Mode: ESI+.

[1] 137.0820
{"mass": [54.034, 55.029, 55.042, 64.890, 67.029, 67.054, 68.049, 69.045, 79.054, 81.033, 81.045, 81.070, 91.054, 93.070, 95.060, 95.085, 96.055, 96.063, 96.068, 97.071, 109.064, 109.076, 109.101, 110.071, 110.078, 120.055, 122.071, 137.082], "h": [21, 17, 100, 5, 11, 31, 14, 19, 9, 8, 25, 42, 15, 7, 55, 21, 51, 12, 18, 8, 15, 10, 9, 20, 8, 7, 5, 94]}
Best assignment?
The ion is C6H9N4+. Confidence 0.99. Elutes at 10.0 min.
Peaks:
  54.034 C3H4N+ loss of C3H5N3
  55.029 C2H3N2+ loss of C4H6N2
  67.029 C3H3N2+ loss of C3H6N2
  68.049 C4H6N+ loss of C2H3N3
  69.045 C3H5N2+ loss of C3H4N2
  81.045 C4H5N2+ loss of C2H4N2
  95.060 C5H7N2+ loss of CH2N2
  96.055 C4H6N3+ loss of C2H3N
  110.071 C5H8N3+ loss of HCN
  120.055 C6H6N3+ loss of NH3
  137.082 precursor

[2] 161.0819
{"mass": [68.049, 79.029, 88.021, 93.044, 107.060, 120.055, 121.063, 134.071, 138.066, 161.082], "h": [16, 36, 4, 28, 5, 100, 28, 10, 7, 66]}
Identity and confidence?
The ion is C8H9N4+. Confidence 1.00. Elutes at 9.9 min.
Peaks:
  68.049 C4H6N+ loss of C4H3N3
  79.029 C4H3N2+ loss of C4H6N2
  93.044 C5H5N2+ loss of C3H4N2
  107.060 C6H7N2+ loss of C2H2N2
  120.055 C6H6N3+ loss of C2H3N
  121.063 C6H7N3+•
  134.071 C7H8N3+ loss of HCN
  161.082 precursor

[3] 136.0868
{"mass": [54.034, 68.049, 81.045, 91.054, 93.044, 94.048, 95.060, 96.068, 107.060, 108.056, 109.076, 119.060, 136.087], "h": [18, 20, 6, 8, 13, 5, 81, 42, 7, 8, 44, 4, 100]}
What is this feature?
The ion is C7H10N3+. Confidence 1.00. Elutes at 10.0 min.
Peaks:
  54.034 C3H4N+ loss of C4H6N2
  68.049 C4H6N+ loss of C3H4N2
  81.045 C4H5N2+ loss of C3H5N
  93.044 C5H5N2+ loss of C2H5N
  95.060 C5H7N2+ loss of C2H3N
  107.060 C6H7N2+ loss of CH3N
  108.056 C5H6N3+ loss of C2H4
  109.076 C6H9N2+ loss of HCN
  119.060 C7H7N2+ loss of NH3
  136.087 precursor

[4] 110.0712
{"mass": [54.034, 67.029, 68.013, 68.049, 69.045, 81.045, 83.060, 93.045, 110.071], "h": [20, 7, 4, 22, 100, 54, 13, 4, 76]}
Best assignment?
No confident match or formula. Elutes at 9.9 min.

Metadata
Organism or sample type: Mus musculus
Mass spectrometer: Q Exactive
Project: Undernourished Mouse Metabolomics Protein Restriction
Tags: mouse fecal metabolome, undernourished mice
